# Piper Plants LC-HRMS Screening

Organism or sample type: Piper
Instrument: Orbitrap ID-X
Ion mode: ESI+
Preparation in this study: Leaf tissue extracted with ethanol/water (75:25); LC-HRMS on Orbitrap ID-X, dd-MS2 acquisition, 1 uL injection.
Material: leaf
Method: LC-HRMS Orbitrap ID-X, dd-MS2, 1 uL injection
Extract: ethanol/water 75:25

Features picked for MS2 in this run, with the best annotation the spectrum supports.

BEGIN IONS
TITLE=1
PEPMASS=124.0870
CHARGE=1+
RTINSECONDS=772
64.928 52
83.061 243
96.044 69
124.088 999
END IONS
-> Ion formula C6H10N3+; adduct and structure open.
Peak formulas, by exact mass: 124.088 C6H10N3+ (precursor); 83.061 C4H7N2+ (C2H3N lost)

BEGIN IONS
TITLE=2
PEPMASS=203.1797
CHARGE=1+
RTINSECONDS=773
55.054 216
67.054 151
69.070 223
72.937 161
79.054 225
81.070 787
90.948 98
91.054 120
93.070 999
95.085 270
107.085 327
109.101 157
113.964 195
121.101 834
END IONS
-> Ion formula C15H23+; adduct and structure open.
Peak formulas, by exact mass: 121.101 C9H13+ (C6H10 lost); 109.101 C8H13+ (C7H10 lost); 107.085 C8H11+ (C7H12 lost); 95.085 C7H11+ (C8H12 lost); 93.070 C7H9+ (C8H14 lost); 91.054 C7H7+ (C8H16 lost); 81.070 C6H9+ (C9H14 lost); 79.054 C6H7+ (C9H16 lost); 69.070 C5H9+ (C10H14 lost); 67.054 C5H7+ (C10H16 lost); 55.054 C4H7+ (C11H16 lost)

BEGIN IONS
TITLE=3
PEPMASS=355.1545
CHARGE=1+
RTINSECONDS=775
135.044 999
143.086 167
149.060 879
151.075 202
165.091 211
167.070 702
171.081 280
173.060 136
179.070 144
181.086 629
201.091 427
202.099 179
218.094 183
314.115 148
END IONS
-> Ion formula C21H23O5+; adduct and structure open.
Peak formulas, by exact mass: 314.115 C18H18O5+•; 218.094 C13H14O3+•; 202.099 C13H14O2+•; 201.091 C13H13O2+ (C8H10O3 lost); 181.086 C10H13O3+ (C11H10O2 lost); 179.070 C10H11O3+ (C11H12O2 lost); 173.060 C11H9O2+ (C10H14O3 lost); 171.081 C12H11O+ (C9H12O4 lost); 167.070 C9H11O3+ (C12H12O2 lost); 165.091 C10H13O2+ (C11H10O3 lost); 151.075 C9H11O2+; 149.060 C9H9O2+; 143.086 C11H11+; 135.044 C8H7O2+

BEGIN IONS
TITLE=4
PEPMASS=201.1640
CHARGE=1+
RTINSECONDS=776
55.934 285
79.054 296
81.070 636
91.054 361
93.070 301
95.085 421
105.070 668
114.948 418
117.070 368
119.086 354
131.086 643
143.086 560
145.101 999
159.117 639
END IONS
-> Ion formula C15H21+; adduct and structure open.
Peak formulas, by exact mass: 159.117 C12H15+ (C3H6 lost); 145.101 C11H13+ (C4H8 lost); 143.086 C11H11+ (C4H10 lost); 131.086 C10H11+ (C5H10 lost); 119.086 C9H11+ (C6H10 lost); 117.070 C9H9+ (C6H12 lost); 105.070 C8H9+ (C7H12 lost); 95.085 C7H11+ (C8H10 lost); 93.070 C7H9+ (C8H12 lost); 91.054 C7H7+ (C8H14 lost); 81.070 C6H9+ (C9H12 lost); 79.054 C6H7+ (C9H14 lost)

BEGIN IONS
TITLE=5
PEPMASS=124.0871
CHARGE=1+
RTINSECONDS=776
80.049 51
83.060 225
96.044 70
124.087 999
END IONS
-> Ion formula C6H10N3+; adduct and structure open.
Peak formulas, by exact mass: 124.087 C6H10N3+ (precursor); 83.060 C4H7N2+ (C2H3N lost); 80.049 C5H6N+ (CH4N2 lost)

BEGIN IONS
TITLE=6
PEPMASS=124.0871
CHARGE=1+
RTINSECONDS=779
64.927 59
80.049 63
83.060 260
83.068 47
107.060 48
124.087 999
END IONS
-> Ion formula C6H10N3+; adduct and structure open.
Peak formulas, by exact mass: 124.087 C6H10N3+ (precursor); 107.060 C6H7N2+ (NH3 lost); 83.060 C4H7N2+ (C2H3N lost); 80.049 C5H6N+ (CH4N2 lost)

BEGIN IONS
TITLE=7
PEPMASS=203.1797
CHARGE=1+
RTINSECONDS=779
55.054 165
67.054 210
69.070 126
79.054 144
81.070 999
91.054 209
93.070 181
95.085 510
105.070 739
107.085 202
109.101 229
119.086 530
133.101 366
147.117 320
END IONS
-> Ion formula C15H23+; adduct and structure open.
Peak formulas, by exact mass: 147.117 C11H15+ (C4H8 lost); 133.101 C10H13+ (C5H10 lost); 119.086 C9H11+ (C6H12 lost); 109.101 C8H13+ (C7H10 lost); 107.085 C8H11+ (C7H12 lost); 105.070 C8H9+ (C7H14 lost); 95.085 C7H11+ (C8H12 lost); 93.070 C7H9+ (C8H14 lost); 91.054 C7H7+ (C8H16 lost); 81.070 C6H9+ (C9H14 lost); 79.054 C6H7+ (C9H16 lost); 69.070 C5H9+ (C10H14 lost); 67.054 C5H7+ (C10H16 lost); 55.054 C4H7+ (C11H16 lost)

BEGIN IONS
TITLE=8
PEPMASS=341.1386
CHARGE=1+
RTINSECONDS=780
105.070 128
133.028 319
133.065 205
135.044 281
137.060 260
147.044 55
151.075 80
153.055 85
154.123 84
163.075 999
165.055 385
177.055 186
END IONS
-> Ion formula C20H21O5+; adduct and structure open.
Peak formulas, by exact mass: 177.055 C10H9O3+ (C10H12O2 lost); 165.055 C9H9O3+ (C11H12O2 lost); 163.075 C10H11O2+ (C10H10O3 lost); 153.055 C8H9O3+ (C12H12O2 lost); 151.075 C9H11O2+ (C11H10O3 lost); 147.044 C9H7O2+ (C11H14O3 lost); 137.060 C8H9O2+; 135.044 C8H7O2+; 133.065 C9H9O+; 133.028 C8H5O2+; 105.070 C8H9+

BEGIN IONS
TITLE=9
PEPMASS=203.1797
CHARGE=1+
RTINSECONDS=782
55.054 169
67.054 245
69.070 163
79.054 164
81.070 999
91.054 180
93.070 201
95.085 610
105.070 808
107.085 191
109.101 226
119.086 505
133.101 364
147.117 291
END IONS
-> Ion formula C15H23+; adduct and structure open.
Peak formulas, by exact mass: 147.117 C11H15+ (C4H8 lost); 133.101 C10H13+ (C5H10 lost); 119.086 C9H11+ (C6H12 lost); 109.101 C8H13+ (C7H10 lost); 107.085 C8H11+ (C7H12 lost); 105.070 C8H9+ (C7H14 lost); 95.085 C7H11+ (C8H12 lost); 93.070 C7H9+ (C8H14 lost); 91.054 C7H7+ (C8H16 lost); 81.070 C6H9+ (C9H14 lost); 79.054 C6H7+ (C9H16 lost); 69.070 C5H9+ (C10H14 lost); 67.054 C5H7+ (C10H16 lost); 55.054 C4H7+ (C11H16 lost)

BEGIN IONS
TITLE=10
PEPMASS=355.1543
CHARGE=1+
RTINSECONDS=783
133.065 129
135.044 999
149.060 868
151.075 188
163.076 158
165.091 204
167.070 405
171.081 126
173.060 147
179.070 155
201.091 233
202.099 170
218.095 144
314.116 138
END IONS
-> Ion formula C21H23O5+; adduct and structure open.
Peak formulas, by exact mass: 202.099 C13H14O2+•; 201.091 C13H13O2+ (C8H10O3 lost); 179.070 C10H11O3+ (C11H12O2 lost); 173.060 C11H9O2+ (C10H14O3 lost); 171.081 C12H11O+ (C9H12O4 lost); 167.070 C9H11O3+ (C12H12O2 lost); 165.091 C10H13O2+ (C11H10O3 lost); 163.076 C10H11O2+ (C11H12O3 lost); 151.075 C9H11O2+; 149.060 C9H9O2+; 135.044 C8H7O2+; 133.065 C9H9O+

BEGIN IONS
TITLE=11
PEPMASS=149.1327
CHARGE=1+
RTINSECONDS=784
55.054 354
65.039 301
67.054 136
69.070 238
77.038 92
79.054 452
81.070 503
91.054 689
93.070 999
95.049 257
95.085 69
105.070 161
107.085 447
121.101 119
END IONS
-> Ion formula C11H17+; adduct and structure open.
Peak formulas, by exact mass: 121.101 C9H13+ (C2H4 lost); 107.085 C8H11+ (C3H6 lost); 105.070 C8H9+ (C3H8 lost); 95.085 C7H11+ (C4H6 lost); 93.070 C7H9+ (C4H8 lost); 91.054 C7H7+ (C4H10 lost); 81.070 C6H9+ (C5H8 lost); 79.054 C6H7+ (C5H10 lost); 77.038 C6H5+ (C5H12 lost); 69.070 C5H9+ (C6H8 lost); 67.054 C5H7+ (C6H10 lost); 65.039 C5H5+ (C6H12 lost); 55.054 C4H7+ (C7H10 lost)

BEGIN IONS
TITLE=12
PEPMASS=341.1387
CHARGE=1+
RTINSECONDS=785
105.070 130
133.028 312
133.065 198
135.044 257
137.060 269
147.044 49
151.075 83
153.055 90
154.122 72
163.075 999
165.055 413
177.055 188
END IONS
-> Ion formula C20H21O5+; adduct and structure open.
Peak formulas, by exact mass: 177.055 C10H9O3+ (C10H12O2 lost); 165.055 C9H9O3+ (C11H12O2 lost); 163.075 C10H11O2+ (C10H10O3 lost); 153.055 C8H9O3+ (C12H12O2 lost); 151.075 C9H11O2+ (C11H10O3 lost); 147.044 C9H7O2+ (C11H14O3 lost); 137.060 C8H9O2+; 135.044 C8H7O2+; 133.065 C9H9O+; 133.028 C8H5O2+; 105.070 C8H9+

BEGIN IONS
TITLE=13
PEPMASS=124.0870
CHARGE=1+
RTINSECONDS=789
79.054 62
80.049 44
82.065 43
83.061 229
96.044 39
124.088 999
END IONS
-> Ion formula C6H10N3+; adduct and structure open.
Peak formulas, by exact mass: 124.088 C6H10N3+ (precursor); 83.061 C4H7N2+ (C2H3N lost); 82.065 C5H8N+ (CH2N2 lost); 80.049 C5H6N+ (CH4N2 lost)

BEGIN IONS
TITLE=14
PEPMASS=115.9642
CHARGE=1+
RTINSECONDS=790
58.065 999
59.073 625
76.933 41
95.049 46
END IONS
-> Unknown.

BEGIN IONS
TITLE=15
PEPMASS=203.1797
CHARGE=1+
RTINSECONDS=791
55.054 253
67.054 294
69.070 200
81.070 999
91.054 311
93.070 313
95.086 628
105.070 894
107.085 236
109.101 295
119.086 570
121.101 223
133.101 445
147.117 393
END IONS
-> Ion formula C15H23+; adduct and structure open.
Peak formulas, by exact mass: 147.117 C11H15+ (C4H8 lost); 133.101 C10H13+ (C5H10 lost); 121.101 C9H13+ (C6H10 lost); 119.086 C9H11+ (C6H12 lost); 109.101 C8H13+ (C7H10 lost); 107.085 C8H11+ (C7H12 lost); 105.070 C8H9+ (C7H14 lost); 95.086 C7H11+ (C8H12 lost); 93.070 C7H9+ (C8H14 lost); 91.054 C7H7+ (C8H16 lost); 81.070 C6H9+ (C9H14 lost); 69.070 C5H9+ (C10H14 lost); 67.054 C5H7+ (C10H16 lost); 55.054 C4H7+ (C11H16 lost)

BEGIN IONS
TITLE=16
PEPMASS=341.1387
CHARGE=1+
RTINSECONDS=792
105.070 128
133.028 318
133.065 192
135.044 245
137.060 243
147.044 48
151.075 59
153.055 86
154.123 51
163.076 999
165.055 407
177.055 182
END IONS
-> Ion formula C20H21O5+; adduct and structure open.
Peak formulas, by exact mass: 177.055 C10H9O3+ (C10H12O2 lost); 165.055 C9H9O3+ (C11H12O2 lost); 163.076 C10H11O2+ (C10H10O3 lost); 153.055 C8H9O3+ (C12H12O2 lost); 151.075 C9H11O2+ (C11H10O3 lost); 147.044 C9H7O2+ (C11H14O3 lost); 137.060 C8H9O2+; 135.044 C8H7O2+; 133.065 C9H9O+; 133.028 C8H5O2+; 105.070 C8H9+

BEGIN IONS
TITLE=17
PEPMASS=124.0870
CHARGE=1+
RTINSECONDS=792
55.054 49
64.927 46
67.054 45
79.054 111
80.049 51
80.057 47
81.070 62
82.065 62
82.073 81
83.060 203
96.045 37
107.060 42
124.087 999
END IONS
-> Ion formula C6H10N3+; adduct and structure open.
Peak formulas, by exact mass: 124.087 C6H10N3+ (precursor); 107.060 C6H7N2+ (NH3 lost); 83.060 C4H7N2+ (C2H3N lost); 82.065 C5H8N+ (CH2N2 lost); 80.049 C5H6N+ (CH4N2 lost); 67.054 C5H7+ (CH3N3 lost); 55.054 C4H7+ (C2H3N3 lost)

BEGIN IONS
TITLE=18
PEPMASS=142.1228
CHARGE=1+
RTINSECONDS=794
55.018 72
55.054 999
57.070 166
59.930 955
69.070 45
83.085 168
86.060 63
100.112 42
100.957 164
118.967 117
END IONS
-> Ion formula C8H16NO+; adduct and structure open.
Peak formulas, by exact mass: 100.112 C6H14N+ (C2H2O lost); 86.060 C4H8NO+ (C4H8 lost); 83.085 C6H11+ (C2H5NO lost); 69.070 C5H9+ (C3H7NO lost); 57.070 C4H9+ (C4H7NO lost); 55.054 C4H7+ (C4H9NO lost); 55.018 C3H3O+ (C5H13N lost)

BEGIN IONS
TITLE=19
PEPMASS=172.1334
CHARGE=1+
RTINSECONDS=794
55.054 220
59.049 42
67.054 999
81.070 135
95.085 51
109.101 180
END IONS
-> Ion formula C9H18NO2+; adduct and structure open.
Peak formulas, by exact mass: 109.101 C8H13+ (CH5NO2 lost); 95.085 C7H11+ (C2H7NO2 lost); 81.070 C6H9+ (C3H9NO2 lost); 67.054 C5H7+ (C4H11NO2 lost); 59.049 C3H7O+ (C6H11NO lost); 55.054 C4H7+ (C5H11NO2 lost)

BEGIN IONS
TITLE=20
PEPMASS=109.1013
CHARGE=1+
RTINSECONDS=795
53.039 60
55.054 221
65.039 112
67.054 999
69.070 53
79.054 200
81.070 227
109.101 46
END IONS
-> Ion formula C8H13+; adduct and structure open.
Peak formulas, by exact mass: 109.101 C8H13+ (precursor); 81.070 C6H9+ (C2H4 lost); 79.054 C6H7+ (C2H6 lost); 69.070 C5H9+ (C3H4 lost); 67.054 C5H7+ (C3H6 lost); 65.039 C5H5+ (C3H8 lost); 55.054 C4H7+ (C4H6 lost); 53.039 C4H5+ (C4H8 lost)
